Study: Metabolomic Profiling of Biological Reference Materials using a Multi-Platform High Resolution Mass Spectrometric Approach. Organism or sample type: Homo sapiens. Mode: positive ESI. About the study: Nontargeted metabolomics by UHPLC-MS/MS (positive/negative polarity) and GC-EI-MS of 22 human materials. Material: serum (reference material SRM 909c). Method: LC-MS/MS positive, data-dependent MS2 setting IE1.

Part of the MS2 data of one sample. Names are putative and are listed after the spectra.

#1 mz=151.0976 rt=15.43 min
68.050; I=86 "C4H6N+"
69.045; I=47 "C3H5N2+"
83.061; I=79 "C4H7N2+"
109.076; I=51 "C6H9N2+"
110.071; I=330 "C5H8N3+"
111.079; I=583
124.087; I=149 "C6H10N3+"
134.071; I=71 "C7H8N3+"
151.098; I=999 "C7H11N4+ (precursor)"
#2 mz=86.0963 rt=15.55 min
58.065; I=292 "C3H8N+"
69.070; I=95 "C5H9+"
70.066; I=54 "C4H8N+"
71.073; I=110
86.096; I=999 "C5H12N+ (precursor)"
#3 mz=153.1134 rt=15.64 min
59.061; I=54 "C2H7N2+"
64.891; I=45
68.049; I=85 "C4H6N+"
70.065; I=101 "C4H8N+"
85.076; I=100 "C4H9N2+"
88.004; I=64
89.002; I=155
95.060; I=130 "C5H7N2+"
98.007; I=217
100.014; I=90
101.011; I=62
110.072; I=109 "C5H8N3+"
111.092; I=59 "C6H11N2+"
111.968; I=71
112.087; I=389 "C5H10N3+"
123.875; I=49
136.087; I=368 "C7H10N3+"
153.113; I=999 "C7H13N4+ (precursor)"
#4 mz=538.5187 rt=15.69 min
104.107; I=52
184.073; I=62
236.237; I=53 "C16H30N+"
252.268; I=101 "C17H34N+"
264.268; I=999 "C18H34N+"
264.297; I=26
282.279; I=142 "C18H36NO+"
385.292; I=76
497.272; I=41
520.507; I=81 "C34H66NO2+"
#5 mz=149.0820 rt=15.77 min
67.029; I=119 "C3H3N2+"
107.060; I=72 "C6H7N2+"
108.056; I=89 "C5H6N3+"
121.028; I=168
122.071; I=248 "C6H8N3+"
140.082; I=95
149.082; I=999 "C7H9N4+ (precursor)"
#6 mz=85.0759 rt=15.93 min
53.894; I=17
54.034; I=31 "C3H4N+"
55.002; I=17
56.050; I=34 "C3H6N+"
57.045; I=44 "C2H5N2+"
58.065; I=148 "C3H8N+"
68.050; I=285 "C4H6N+"
85.076; I=999 "C4H9N2+ (precursor)"
#7 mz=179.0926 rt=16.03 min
56.013; I=824 "C2H2NO+"
97.040; I=722 "C4H5N2O+"
137.082; I=999 "C6H9N4+"
152.118; I=217
155.975; I=246
163.967; I=212
179.093; I=872 "C8H11N4O+ (precursor)"
#8 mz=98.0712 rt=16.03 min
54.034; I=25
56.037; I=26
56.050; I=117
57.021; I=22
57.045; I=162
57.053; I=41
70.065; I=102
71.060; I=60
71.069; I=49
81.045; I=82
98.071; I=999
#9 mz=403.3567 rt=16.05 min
63.888; I=49
95.085; I=87 "C7H11+"
104.014; I=53
159.117; I=173 "C12H15+"
161.132; I=67 "C12H17+"
177.127; I=70 "C12H17O+"
179.183; I=60
182.056; I=55
213.163; I=70 "C16H21+"
227.178; I=69
337.112; I=70
367.335; I=530 "C27H43+"
385.346; I=999 "C27H45O+"
#10 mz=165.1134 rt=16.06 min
83.061; I=54 "C4H7N2+"
87.095; I=52
92.078; I=113
100.934; I=58
115.964; I=67
124.087; I=999 "C6H10N3+"
148.087; I=82 "C8H10N3+"
165.113; I=662 "C8H13N4+ (precursor)"
#11 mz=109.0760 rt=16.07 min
56.050; I=25 "C3H6N+"
60.923; I=20
67.042; I=24
67.054; I=42 "C5H7+"
68.050; I=140 "C4H6N+"
69.057; I=25
78.930; I=22
81.045; I=34 "C4H5N2+"
82.065; I=143 "C5H8N+"
86.006; I=113
109.076; I=999 "C6H9N2+ (precursor)"
#12 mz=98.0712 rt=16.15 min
55.055; I=35
56.037; I=49
56.050; I=140 "C3H6N+"
56.942; I=42
57.045; I=159 "C2H5N2+"
57.056; I=31
70.065; I=145
71.060; I=63 "C3H7N2+"
80.042; I=39
81.045; I=71 "C4H5N2+"
98.071; I=999 "C4H8N3+ (precursor)"

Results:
1 (151.0976): Composition C7H11N4+; not identified further.
2 (86.0963): C5H12N+; most likely C5H11N as [M+H]+. No structure assigned. Class: Organonitrogen compounds.
Structure candidates for C5H11N [M+H]+, most likely first: 2-ethyl-3-methylaziridine, CCC1NC1C: 0.19; C=[N+](C[CH2-])CC: 0.03; not listed: 0.78
3 (153.1134): Composition C7H13N4+; not identified further.
4 (538.5187): Head-group and chain ions give ceramide: Cer 18:1;O2/16:0, C34H67NO3, [M+H]+. Double-bond positions are not determined.
5 (149.0820): Composition C7H9N4+; not identified further. Confidence 1.00.
6 (85.0759): Composition C4H9N2+; not identified further. Confidence 1.00.
7 (179.0926): Composition C8H11N4O+; not identified further. Confidence 0.98.
Structure candidates for C8H10N4O [M+H]+, most likely first: 5-methyl-3-[(5-methylpyrazol-1-yl)methyl]-1,2,4-oxadiazole, Cc1nc(Cn2nccc2C)no1: 0.05; 5-methyl-3-[(4-methylpyrazol-1-yl)methyl]-1,2,4-oxadiazole, Cc1cnn(Cc2noc(C)n2)c1: 0.05; not listed: 0.90
8 (98.0712): No annotation.
9 (403.3567): C27H47O2+; most likely C27H46O2 as [M+H]+. No structure assigned. Confidence 0.85.
Structure candidates for C27H46O2 [M+H]+, most likely first: CC(C)CCCC(C)C1CCC2C3CC4OC45CC(O)CCC5(C)C3CCC12C: 0.30; 4beta-hydroxy-cholesterol (LMST01010014), CC(C)CCCC(C)C1CCC2C3CC=C4C(O)C(O)CCC4(C)C3CCC12C: 0.10; 5Alpha-Cholestan-3Beta-Ol-6-One, CC(C)CCCC(C)C1CCC2C3CC(=O)C4CC(O)CCC4(C)C3CCC12C: 0.10; astropectenol D, CC(C)CCCC(C)C1CCC2C3=CCC4CC(O)CCC4(C)C3(O)CCC21C: 0.09; 20S-Hydroxycholesterol, CC(C)CCCC(C)(O)C1CCC2C3CC=C4CC(O)CCC4(C)C3CCC21C: 0.05; not listed: 0.36
10 (165.1134): Composition C8H13N4+; not identified further.
11 (109.0760): Composition C6H9N2+; not identified further. Confidence 1.00.
12 (98.0712): Composition C4H8N3+; not identified further.
